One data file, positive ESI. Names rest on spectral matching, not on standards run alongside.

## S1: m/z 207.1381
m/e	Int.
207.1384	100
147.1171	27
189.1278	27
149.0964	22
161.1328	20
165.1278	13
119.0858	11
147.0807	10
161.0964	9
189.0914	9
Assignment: The ion is C13H19O2+. Confidence 1.00. Elutes at 915 s.
Possible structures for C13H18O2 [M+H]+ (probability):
  3,5,5-trimethyl-4-[(E)-3-oxobut-1-enyl]cyclohex-3-en-1-one, CC(=O)C=CC1=C(C)CC(=O)CC1(C)C: 6%
  4-Oxo-b-ionone, CC(=O)C=CC1=C(C)C(=O)CCC1(C)C: 4%
  none of these: 90%
Fragment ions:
  207.1384: C13H19O2+ precursor
  189.1278: C13H17O+ (loss of H2O)
  165.1278: C11H17O+ (loss of C2H2O)
  161.1328: C12H17+ (loss of CH2O2)
  161.0964: C11H13O+ (loss of C2H6O)
  149.0964: C10H13O+ (loss of C3H6O)
  147.1171: C11H15+ (loss of C2H4O2)
  147.0807: C10H11O+ (loss of C3H8O)
  119.0858: C9H11+ (loss of C4H8O2)

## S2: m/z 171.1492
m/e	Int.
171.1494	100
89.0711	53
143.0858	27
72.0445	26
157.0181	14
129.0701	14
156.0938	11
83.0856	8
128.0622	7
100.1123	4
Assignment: C9H19N2O+; most likely C9H18N2O as [M+H]+. No structure assigned. Confidence 0.95. Elutes at 898 s.
Possible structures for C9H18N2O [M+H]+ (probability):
  3-Cyclohexyl-1,1-dimethylurea, CN(C)C(=O)NC1CCCCC1: 31%
  none of these: 69%
Fragment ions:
  171.1494: C9H19N2O+ precursor
  100.1123: C6H14N+ (loss of C3H5NO)
  89.0711: C3H9N2O+ (loss of C6H10)
  83.0856: C6H11+ (loss of C3H8N2O)
  72.0445: C3H6NO+ (loss of C6H13N)

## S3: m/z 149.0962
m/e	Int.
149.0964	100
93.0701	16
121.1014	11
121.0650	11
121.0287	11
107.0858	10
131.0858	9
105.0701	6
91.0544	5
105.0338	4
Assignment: The ion is C10H13O+. Confidence 1.00. Elutes at 884 s.
Fragment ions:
  149.0964: C10H13O+ precursor
  131.0858: C10H11+ (loss of H2O)
  121.1014: C9H13+ (loss of CO)
  121.0650: C8H9O+ (loss of C2H4)
  107.0858: C8H11+ (loss of C2H2O)
  105.0701: C8H9+ (loss of C2H4O)
  105.0338: C7H5O+ (loss of C3H8)
  93.0701: C7H9+ (loss of C3H4O)
  91.0544: C7H7+ (loss of C3H6O)

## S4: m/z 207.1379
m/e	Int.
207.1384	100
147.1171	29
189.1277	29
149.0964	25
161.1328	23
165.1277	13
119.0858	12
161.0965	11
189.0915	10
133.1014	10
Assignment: C13H19O2+; most likely C13H18O2 as [M+H]+. No structure assigned. Confidence 0.77. Elutes at 893 s.
Possible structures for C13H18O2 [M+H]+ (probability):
  4-Oxo-b-ionone, CC(=O)C=CC1=C(C)C(=O)CCC1(C)C: 7%
  CC1=CCC2(O1)C(C)=CC(=O)CC2(C)C: 6%
  3,5,5-trimethyl-4-[(E)-3-oxobut-1-enyl]cyclohex-3-en-1-one, CC(=O)C=CC1=C(C)CC(=O)CC1(C)C: 5%
  none of these: 82%
Fragment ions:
  207.1384: C13H19O2+ precursor
  189.1277: C13H17O+ (loss of H2O)
  165.1277: C11H17O+ (loss of C2H2O)
  161.1328: C12H17+ (loss of CH2O2)
  161.0965: C11H13O+ (loss of C2H6O)
  149.0964: C10H13O+ (loss of C3H6O)
  147.1171: C11H15+ (loss of C2H4O2)
  133.1014: C10H13+ (loss of C3H6O2)
  119.0858: C9H11+ (loss of C4H8O2)

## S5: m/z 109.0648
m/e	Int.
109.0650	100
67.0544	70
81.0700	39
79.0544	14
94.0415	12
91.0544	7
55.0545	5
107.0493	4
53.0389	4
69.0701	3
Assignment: The ion is C7H9O+. Confidence 1.00. Elutes at 827 s.
Fragment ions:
  109.0650: C7H9O+ precursor
  94.0415: C6H6O+•
  91.0544: C7H7+ (loss of H2O)
  81.0700: C6H9+ (loss of CO)
  79.0544: C6H7+ (loss of CH2O)
  67.0544: C5H7+ (loss of C2H2O)
  55.0545: C4H7+ (loss of C3H2O)
  53.0389: C4H5+ (loss of C3H4O)

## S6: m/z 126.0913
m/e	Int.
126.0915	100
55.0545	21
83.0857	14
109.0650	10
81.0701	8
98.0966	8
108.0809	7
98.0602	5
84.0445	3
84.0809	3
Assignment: The ion is C7H12NO+. Confidence 1.00. Elutes at 796 s.
Fragment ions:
  126.0915: C7H12NO+ precursor
  109.0650: C7H9O+ (loss of NH3)
  108.0809: C7H10N+ (loss of H2O)
  98.0966: C6H12N+ (loss of CO)
  98.0602: C5H8NO+ (loss of C2H4)
  84.0809: C5H10N+ (loss of C2H2O)
  84.0445: C4H6NO+ (loss of C3H6)
  83.0857: C6H11+ (loss of HNCO)
  81.0701: C6H9+ (loss of CH3NO)
  55.0545: C4H7+ (loss of C3H5NO)

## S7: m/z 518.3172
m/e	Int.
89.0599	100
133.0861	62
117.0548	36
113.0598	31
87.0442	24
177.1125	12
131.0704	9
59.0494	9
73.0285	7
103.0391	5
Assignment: C22H48NO12+; most likely C22H44O12 as [M+NH4]+. No structure assigned. Confidence 0.92. Elutes at 817 s.
Possible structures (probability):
  COC(=O)CCOCCOCCOCCOCCOCCOCCOCCOCCOCCO as [M+NH4]+: 10%
  OCCOCCOCCOCCOCCOC=COCCOCCOCCOCCOCCO as [M+NH4]+ (in silico): 7%
  NOCCOCCOCCOCCOCCOCCOCCOCCOCCOCCOCCO as [M+H]+: 3%
  none of these: 80%
Fragment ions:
  177.1125: C8H17O4+
  133.0861: C6H13O3+
  131.0704: C6H11O3+
  117.0548: C5H9O3+
  113.0598: C6H9O2+
  103.0391: C4H7O3+
  89.0599: C4H9O2+
  87.0442: C4H7O2+
  73.0285: C3H5O2+
  59.0494: C3H7O+

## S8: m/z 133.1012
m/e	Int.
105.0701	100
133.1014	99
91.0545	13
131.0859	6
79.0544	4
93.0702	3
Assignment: The ion is C10H13+. Confidence 1.00. Elutes at 878 s.
Fragment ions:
  133.1014: C10H13+ precursor
  105.0701: C8H9+ (loss of C2H4)
  91.0545: C7H7+ (loss of C3H6)
  79.0544: C6H7+ (loss of C4H6)

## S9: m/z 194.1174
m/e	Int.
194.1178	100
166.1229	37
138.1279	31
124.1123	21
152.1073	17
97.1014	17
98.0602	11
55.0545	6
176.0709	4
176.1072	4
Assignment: The ion is C11H16NO2+. Confidence 0.92. Elutes at 795 s.
Fragment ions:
  194.1178: C11H16NO2+ precursor
  176.1072: C11H14NO+ (loss of H2O)
  166.1229: C10H16NO+ (loss of CO)
  152.1073: C9H14NO+ (loss of C2H2O)
  138.1279: C9H16N+ (loss of C2O2)
  124.1123: C8H14N+ (loss of C3H2O2)
  98.0602: C5H8NO+ (loss of C6H8O)
  97.1014: C7H13+ (loss of C4H3NO2)
  55.0545: C4H7+ (loss of C7H9NO2)

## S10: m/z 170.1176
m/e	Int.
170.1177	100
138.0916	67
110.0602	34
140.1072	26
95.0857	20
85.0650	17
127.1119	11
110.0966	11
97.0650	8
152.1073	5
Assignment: The ion is C9H16NO2+. Confidence 1.00. Elutes at 793 s.
Fragment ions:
  170.1177: C9H16NO2+ precursor
  152.1073: C9H14NO+ (loss of H2O)
  140.1072: C8H14NO+ (loss of CH2O)
  138.0916: C8H12NO+ (loss of CH4O)
  127.1119: C8H15O+ (loss of HNCO)
  110.0966: C7H12N+ (loss of C2H4O2)
  110.0602: C6H8NO+ (loss of C3H8O)
  97.0650: C6H9O+ (loss of C3H7NO)
  95.0857: C7H11+ (loss of C2H5NO2)
  85.0650: C5H9O+ (loss of C4H7NO)

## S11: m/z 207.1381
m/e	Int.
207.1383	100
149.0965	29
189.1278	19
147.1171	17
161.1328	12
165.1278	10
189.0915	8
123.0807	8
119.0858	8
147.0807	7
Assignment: The ion is C13H19O2+. Confidence 1.00. Elutes at 836 s.
Fragment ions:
  207.1383: C13H19O2+ precursor
  189.1278: C13H17O+ (loss of H2O)
  165.1278: C11H17O+ (loss of C2H2O)
  161.1328: C12H17+ (loss of CH2O2)
  149.0965: C10H13O+ (loss of C3H6O)
  147.1171: C11H15+ (loss of C2H4O2)
  147.0807: C10H11O+ (loss of C3H8O)
  123.0807: C8H11O+ (loss of C5H8O)
  119.0858: C9H11+ (loss of C4H8O2)

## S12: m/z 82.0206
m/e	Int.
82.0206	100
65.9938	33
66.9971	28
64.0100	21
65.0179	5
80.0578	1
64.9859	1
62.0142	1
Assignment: Not annotated. Elutes at 894 s.

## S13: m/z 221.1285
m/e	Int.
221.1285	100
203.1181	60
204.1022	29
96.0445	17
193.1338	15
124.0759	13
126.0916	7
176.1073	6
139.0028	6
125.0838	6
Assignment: C12H17N2O2+; most likely C12H16N2O2 as [M+H]+. No structure assigned. Confidence 0.87. Elutes at 846 s.
Fragment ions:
  221.1285: C12H17N2O2+ precursor
  204.1022: C12H14NO2+ (loss of NH3)
  203.1181: C12H15N2O+ (loss of H2O)
  193.1338: C11H17N2O+ (loss of CO)
  176.1073: C11H14NO+ (loss of CH3NO)
  126.0916: C7H12NO+ (loss of C5H5NO)
  124.0759: C7H10NO+ (loss of C5H7NO)
  96.0445: C5H6NO+ (loss of C7H11NO)

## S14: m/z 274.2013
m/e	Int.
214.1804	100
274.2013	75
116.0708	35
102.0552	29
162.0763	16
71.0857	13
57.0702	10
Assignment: The ion is C14H28NO4+. Likely class: Carboxylic acids and derivatives. Confidence 1.00. Elutes at 834 s.
Fragment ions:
  274.2013: C14H28NO4+ precursor
  214.1804: C12H24NO2+ (loss of C2H4O2)
  162.0763: C6H12NO4+ (loss of C8H16)
  116.0708: C5H10NO2+ (loss of C9H18O2)
  102.0552: C4H8NO2+ (loss of C10H20O2)
  71.0857: C5H11+
  57.0702: C4H9+

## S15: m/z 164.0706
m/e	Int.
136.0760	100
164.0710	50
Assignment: The ion is C9H10NO2+. Confidence 0.99. Elutes at 850 s.
Fragment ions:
  164.0710: C9H10NO2+ precursor
  136.0760: C8H10NO+ (loss of CO)

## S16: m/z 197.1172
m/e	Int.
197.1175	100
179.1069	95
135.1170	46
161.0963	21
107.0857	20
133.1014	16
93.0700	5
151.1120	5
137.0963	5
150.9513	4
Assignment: Putatively Loliolide (C11H16O3, [M+H]+): CC1(C)CC(O)CC2(C)OC(=O)C=C12. Elutes at 802 s.
Fragment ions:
  197.1175: C11H17O3+ precursor
  179.1069: C11H15O2+ (loss of H2O)
  161.0963: C11H13O+ (loss of 2 H2O)
  151.1120: C10H15O+ (loss of CH2O2)
  137.0963: C9H13O+ (loss of C2H4O2)
  135.1170: C10H15+ (loss of CH2O3)
  133.1014: C10H13+ (loss of CH2O2 + H2O)
  107.0857: C8H11+ (loss of C3H6O3)
  93.0700: C7H9+ (loss of C4H8O3)

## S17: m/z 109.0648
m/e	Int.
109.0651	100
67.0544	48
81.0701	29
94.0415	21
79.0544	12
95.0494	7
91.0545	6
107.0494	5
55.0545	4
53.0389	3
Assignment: C7H9O+; most likely C7H8O as [M+H]+. No structure assigned. Confidence 0.99. Elutes at 840 s.
Fragment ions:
  109.0651: C7H9O+ precursor
  95.0494: C6H7O+ (loss of CH2)
  94.0415: C6H6O+•
  91.0545: C7H7+ (loss of H2O)
  81.0701: C6H9+ (loss of CO)
  79.0544: C6H7+ (loss of CH2O)
  67.0544: C5H7+ (loss of C2H2O)
  55.0545: C4H7+ (loss of C3H2O)
  53.0389: C4H5+ (loss of C3H4O)

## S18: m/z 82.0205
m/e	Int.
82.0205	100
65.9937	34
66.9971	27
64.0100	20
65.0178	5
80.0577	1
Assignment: Not annotated. Elutes at 824 s.

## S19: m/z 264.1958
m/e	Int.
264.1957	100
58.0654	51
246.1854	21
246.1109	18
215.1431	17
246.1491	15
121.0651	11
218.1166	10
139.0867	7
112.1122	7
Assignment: C16H26NO2+; most likely C16H25NO2 as [M+H]+. No structure assigned. Confidence 0.96. Elutes at 843 s.
Possible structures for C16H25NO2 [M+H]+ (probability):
  COc1ccc(C(CN(C)C)C2(O)CCCC2)cc1: 31%
  Tramadol, COc1cccc(C2(O)CCCCC2CN(C)C)c1: 6%
  N-Desmethylvenlafaxine, CNCC(c1ccc(OC)cc1)C1(O)CCCCC1: 3%
  none of these: 60%
Fragment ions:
  264.1957: C16H26NO2+ precursor
  246.1854: C16H24NO+ (loss of H2O)
  215.1431: C15H19O+ (loss of CH7NO)
  121.0651: C8H9O+ (loss of C8H17NO)
  112.1122: C7H14N+ (loss of C9H12O2)
  58.0654: C3H8N+

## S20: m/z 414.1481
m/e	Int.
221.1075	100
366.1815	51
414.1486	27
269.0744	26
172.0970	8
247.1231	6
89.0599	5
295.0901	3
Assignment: C21H24N3O4S+; most likely C21H23N3O4S as [M+H]+. No structure assigned. Likely class: Benzothiazepines. Confidence 0.98. Elutes at 814 s.
Possible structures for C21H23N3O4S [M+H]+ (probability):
  O=C(O)COCCN1CCN(C2=Nc3ccccc3S(=O)c3ccccc32)CC1 (in silico): 20%
  none of these: 80%
Fragment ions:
  414.1486: C21H24N3O4S+ precursor
  366.1815: C21H24N3O3+ (loss of OS)
  269.0744: C15H13N2OS+ (loss of C6H11NO3)
  247.1231: C17H15N2+ (loss of C4H9NO4S)
  221.1075: C15H13N2+ (loss of C6H11NO4S)
  172.0970: C8H14NO3+

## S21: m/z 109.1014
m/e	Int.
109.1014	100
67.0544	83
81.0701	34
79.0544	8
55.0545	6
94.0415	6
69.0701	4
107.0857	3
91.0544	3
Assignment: The ion is C8H13+. Confidence 1.00. Elutes at 904 s.
Fragment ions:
  109.1014: C8H13+ precursor
  81.0701: C6H9+ (loss of C2H4)
  79.0544: C6H7+ (loss of C2H6)
  69.0701: C5H9+ (loss of C3H4)
  67.0544: C5H7+ (loss of C3H6)
  55.0545: C4H7+ (loss of C4H6)

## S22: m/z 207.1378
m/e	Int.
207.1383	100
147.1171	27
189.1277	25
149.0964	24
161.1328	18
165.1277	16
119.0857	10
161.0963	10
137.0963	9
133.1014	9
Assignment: C13H19O2+; most likely C13H18O2 as [M+H]+. No structure assigned. Confidence 0.78. Elutes at 870 s.
Possible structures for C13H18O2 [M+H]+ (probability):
  4-Oxo-b-ionone, CC(=O)C=CC1=C(C)C(=O)CCC1(C)C: 7%
  CC1=CCC2(O1)C(C)=CC(=O)CC2(C)C: 6%
  3,5,5-trimethyl-4-[(E)-3-oxobut-1-enyl]cyclohex-3-en-1-one, CC(=O)C=CC1=C(C)CC(=O)CC1(C)C: 5%
  none of these: 82%
Fragment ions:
  207.1383: C13H19O2+ precursor
  189.1277: C13H17O+ (loss of H2O)
  165.1277: C11H17O+ (loss of C2H2O)
  161.1328: C12H17+ (loss of CH2O2)
  161.0963: C11H13O+ (loss of C2H6O)
  149.0964: C10H13O+ (loss of C3H6O)
  147.1171: C11H15+ (loss of C2H4O2)
  137.0963: C9H13O+ (loss of C4H6O)
  133.1014: C10H13+ (loss of C3H6O2)
  119.0857: C9H11+ (loss of C4H8O2)

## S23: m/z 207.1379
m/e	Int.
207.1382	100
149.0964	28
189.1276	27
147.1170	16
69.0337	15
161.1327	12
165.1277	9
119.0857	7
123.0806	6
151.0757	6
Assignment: C13H19O2+; most likely C13H18O2 as [M+H]+. No structure assigned. Confidence 0.77. Elutes at 903 s.
Possible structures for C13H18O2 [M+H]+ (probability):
  4-Oxo-b-ionone, CC(=O)C=CC1=C(C)C(=O)CCC1(C)C: 7%
  CC1=CCC2(O1)C(C)=CC(=O)CC2(C)C: 6%
  3,5,5-trimethyl-4-[(E)-3-oxobut-1-enyl]cyclohex-3-en-1-one, CC(=O)C=CC1=C(C)CC(=O)CC1(C)C: 5%
  none of these: 82%
Fragment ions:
  207.1382: C13H19O2+ precursor
  189.1276: C13H17O+ (loss of H2O)
  165.1277: C11H17O+ (loss of C2H2O)
  161.1327: C12H17+ (loss of CH2O2)
  151.0757: C9H11O2+ (loss of C4H8)
  149.0964: C10H13O+ (loss of C3H6O)
  147.1170: C11H15+ (loss of C2H4O2)
  123.0806: C8H11O+ (loss of C5H8O)
  119.0857: C9H11+ (loss of C4H8O2)
  69.0337: C4H5O+ (loss of C9H14O)

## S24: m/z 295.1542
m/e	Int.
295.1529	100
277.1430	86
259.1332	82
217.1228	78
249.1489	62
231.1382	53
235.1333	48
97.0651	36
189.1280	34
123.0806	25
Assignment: C16H23O5+; most likely C16H22O5 as [M+H]+. No structure assigned. Confidence 0.79. Elutes at 876 s.
Possible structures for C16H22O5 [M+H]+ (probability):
  CC1=C(C=O)OC2OC3(C)CCC4C(C)CCC1C24OO3: 12%
  CC=C1C(=O)OC2OC3(C)CCC4C(C)CCC1C24OO3: 3%
  none of these: 85%
Fragment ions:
  295.1529: C16H23O5+ precursor
  277.1430: C16H21O4+ (loss of H2O)
  259.1332: C16H19O3+ (loss of 2 H2O)
  249.1489: C15H21O3+ (loss of CH2O2)
  235.1333: C14H19O3+ (loss of C2H4O2)
  231.1382: C15H19O2+ (loss of CH2O2 + H2O)
  217.1228: C14H17O2+ (loss of C2H6O3)
  189.1280: C13H17O+ (loss of C3H6O4)
  123.0806: C8H11O+ (loss of C8H12O4)
  97.0651: C6H9O+ (loss of C10H14O4)

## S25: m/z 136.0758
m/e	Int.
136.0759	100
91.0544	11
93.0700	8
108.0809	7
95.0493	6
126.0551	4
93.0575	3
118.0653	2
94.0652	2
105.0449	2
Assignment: The ion is C8H10NO+. Confidence 1.00. Elutes at 793 s.
Fragment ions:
  136.0759: C8H10NO+ precursor
  118.0653: C8H8N+ (loss of H2O)
  108.0809: C7H10N+ (loss of CO)
  95.0493: C6H7O+ (loss of C2H3N)
  94.0652: C6H8N+ (loss of C2H2O)
  93.0700: C7H9+ (loss of HNCO)
  91.0544: C7H7+ (loss of CH3NO)

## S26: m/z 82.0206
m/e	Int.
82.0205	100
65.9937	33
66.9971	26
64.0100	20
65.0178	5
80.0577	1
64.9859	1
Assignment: Unknown. Elutes at 814 s.

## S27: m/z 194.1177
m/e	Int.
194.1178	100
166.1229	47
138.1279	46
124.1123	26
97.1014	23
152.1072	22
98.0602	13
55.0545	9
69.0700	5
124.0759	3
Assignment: The ion is C11H16NO2+. Confidence 0.92. Elutes at 806 s.
Fragment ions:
  194.1178: C11H16NO2+ precursor
  166.1229: C10H16NO+ (loss of CO)
  152.1072: C9H14NO+ (loss of C2H2O)
  138.1279: C9H16N+ (loss of C2O2)
  124.1123: C8H14N+ (loss of C3H2O2)
  124.0759: C7H10NO+ (loss of C4H6O)
  98.0602: C5H8NO+ (loss of C6H8O)
  97.1014: C7H13+ (loss of C4H3NO2)
  69.0700: C5H9+ (loss of C6H7NO2)
  55.0545: C4H7+ (loss of C7H9NO2)

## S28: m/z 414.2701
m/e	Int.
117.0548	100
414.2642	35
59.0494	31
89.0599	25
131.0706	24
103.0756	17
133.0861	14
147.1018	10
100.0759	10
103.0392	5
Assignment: C18H40NO9+; most likely C18H36O9 as [M+NH4]+. No structure assigned. Confidence 0.93. Elutes at 874 s.
Possible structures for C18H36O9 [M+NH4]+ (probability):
  COC(=O)COCCOCCOCCOCCOCCOCCOC(C)C: 19%
  CCOCCOCCOCCOCCOCCOCCOCCC(=O)OC: 8%
  none of these: 73%
Fragment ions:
  147.1018: C7H15O3+
  133.0861: C6H13O3+
  131.0706: C6H11O3+
  117.0548: C5H9O3+
  103.0756: C5H11O2+
  103.0392: C4H7O3+
  89.0599: C4H9O2+
  59.0494: C3H7O+

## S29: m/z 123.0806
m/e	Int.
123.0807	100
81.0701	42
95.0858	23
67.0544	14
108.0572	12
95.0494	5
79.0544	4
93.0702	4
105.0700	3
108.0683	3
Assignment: The ion is C8H11O+. Confidence 1.00. Elutes at 898 s.
Fragment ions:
  123.0807: C8H11O+ precursor
  108.0572: C7H8O+•
  105.0700: C8H9+ (loss of H2O)
  95.0858: C7H11+ (loss of CO)
  95.0494: C6H7O+ (loss of C2H4)
  93.0702: C7H9+ (loss of CH2O)
  81.0701: C6H9+ (loss of C2H2O)
  79.0544: C6H7+ (loss of C2H4O)
  67.0544: C5H7+ (loss of C3H4O)

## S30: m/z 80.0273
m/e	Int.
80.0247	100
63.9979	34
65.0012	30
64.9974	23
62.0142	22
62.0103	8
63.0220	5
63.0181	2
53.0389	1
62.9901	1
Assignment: No annotation. Elutes at 891 s.

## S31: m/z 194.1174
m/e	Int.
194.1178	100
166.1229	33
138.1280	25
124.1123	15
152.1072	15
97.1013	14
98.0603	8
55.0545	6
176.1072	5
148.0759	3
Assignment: The ion is C11H16NO2+. Confidence 0.92. Elutes at 817 s.
Fragment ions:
  194.1178: C11H16NO2+ precursor
  176.1072: C11H14NO+ (loss of H2O)
  166.1229: C10H16NO+ (loss of CO)
  152.1072: C9H14NO+ (loss of C2H2O)
  148.0759: C9H10NO+ (loss of C2H6O)
  138.1280: C9H16N+ (loss of C2O2)
  124.1123: C8H14N+ (loss of C3H2O2)
  98.0603: C5H8NO+ (loss of C6H8O)
  97.1013: C7H13+ (loss of C4H3NO2)
  55.0545: C4H7+ (loss of C7H9NO2)

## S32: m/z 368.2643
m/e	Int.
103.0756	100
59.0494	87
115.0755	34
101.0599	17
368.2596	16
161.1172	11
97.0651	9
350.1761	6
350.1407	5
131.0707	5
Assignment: C17H38NO7+; most likely C17H34O7 as [M+NH4]+. No structure assigned. Confidence 0.96. Elutes at 903 s.
Fragment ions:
  161.1172: C8H17O3+
  131.0707: C6H11O3+
  115.0755: C6H11O2+
  103.0756: C5H11O2+
  101.0599: C5H9O2+
  97.0651: C6H9O+
  59.0494: C3H7O+

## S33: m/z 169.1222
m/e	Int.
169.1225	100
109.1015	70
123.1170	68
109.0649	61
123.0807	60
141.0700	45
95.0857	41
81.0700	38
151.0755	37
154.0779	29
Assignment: C10H17O2+; most likely C10H16O2 as [M+H]+. No structure assigned. Confidence 0.91. Elutes at 904 s.
Possible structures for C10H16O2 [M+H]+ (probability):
  Geranic acid, CC(C)=CCCC(C)=CC(=O)O: 8%
  jasmolactone, CC=CCCC1CCCC(=O)O1: 8%
  UNII-X12NB2ST6R, CCC=CCCC1CCC(=O)O1: 5%
  1,2-campholide, CC12CCC(CC(=O)O1)C2(C)C: 5%
  none of these: 74%
Fragment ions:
  169.1225: C10H17O2+ precursor
  123.1170: C9H15+ (loss of CH2O2)
  123.0807: C8H11O+ (loss of C2H6O)
  109.1015: C8H13+ (loss of C2H4O2)
  109.0649: C7H9O+ (loss of C3H8O)
  95.0857: C7H11+ (loss of C3H6O2)
  81.0700: C6H9+ (loss of C4H8O2)

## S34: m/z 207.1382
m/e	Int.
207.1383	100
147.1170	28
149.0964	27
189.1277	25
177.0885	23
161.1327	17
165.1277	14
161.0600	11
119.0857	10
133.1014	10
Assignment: The ion is C13H19O2+. Confidence 1.00. Elutes at 882 s.
Fragment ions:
  207.1383: C13H19O2+ precursor
  189.1277: C13H17O+ (loss of H2O)
  165.1277: C11H17O+ (loss of C2H2O)
  161.1327: C12H17+ (loss of CH2O2)
  149.0964: C10H13O+ (loss of C3H6O)
  147.1170: C11H15+ (loss of C2H4O2)
  133.1014: C10H13+ (loss of C3H6O2)
  119.0857: C9H11+ (loss of C4H8O2)

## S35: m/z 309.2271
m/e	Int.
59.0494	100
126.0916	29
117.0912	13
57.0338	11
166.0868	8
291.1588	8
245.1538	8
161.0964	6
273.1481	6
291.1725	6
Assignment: C15H33O6+; most likely C15H32O6 as [M+H]+. No structure assigned. Likely class: Organooxygen compounds. Confidence 0.90. Elutes at 915 s.
Fragment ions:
  161.0964: C11H13O+ (loss of C4H20O5)
  117.0912: C6H13O2+ (loss of C9H20O4)
  59.0494: C3H7O+
  57.0338: C3H5O+

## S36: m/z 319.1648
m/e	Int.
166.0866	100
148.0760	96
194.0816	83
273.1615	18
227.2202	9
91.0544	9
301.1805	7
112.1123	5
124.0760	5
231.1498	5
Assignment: C17H23N2O4+; most likely C17H22N2O4 as [M+H]+. No structure assigned. Confidence 0.92. Elutes at 905 s.
Fragment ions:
  231.1498: C14H19N2O+ (loss of C3H4O3)
  194.0816: C10H12NO3+ (loss of C7H11NO)
  166.0866: C9H12NO2+ (loss of C8H11NO2)
  148.0760: C9H10NO+ (loss of C8H13NO3)
  124.0760: C7H10NO+ (loss of C10H13NO3)
  112.1123: C7H14N+
  91.0544: C7H7+

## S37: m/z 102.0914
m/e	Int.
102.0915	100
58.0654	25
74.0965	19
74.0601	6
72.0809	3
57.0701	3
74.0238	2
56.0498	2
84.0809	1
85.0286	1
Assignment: The ion is C5H12NO+. Confidence 1.00. Elutes at 827 s.
Fragment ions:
  102.0915: C5H12NO+ precursor
  84.0809: C5H10N+ (loss of H2O)
  74.0965: C4H12N+ (loss of CO)
  74.0601: C3H8NO+ (loss of C2H4)
  72.0809: C4H10N+ (loss of CH2O)
  58.0654: C3H8N+ (loss of C2H4O)
  57.0701: C4H9+ (loss of CH3NO)
  56.0498: C3H6N+ (loss of C2H6O)

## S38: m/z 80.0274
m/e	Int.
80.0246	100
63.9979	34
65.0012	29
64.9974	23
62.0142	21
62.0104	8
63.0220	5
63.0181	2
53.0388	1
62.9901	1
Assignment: No annotation. Elutes at 858 s.

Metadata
Acquired on: Q Exactive HF
Setting: river, Luxembourg monitoring
Method: LC-HRMS Q Exactive HF, positive mode
Material: river surface water
Extract: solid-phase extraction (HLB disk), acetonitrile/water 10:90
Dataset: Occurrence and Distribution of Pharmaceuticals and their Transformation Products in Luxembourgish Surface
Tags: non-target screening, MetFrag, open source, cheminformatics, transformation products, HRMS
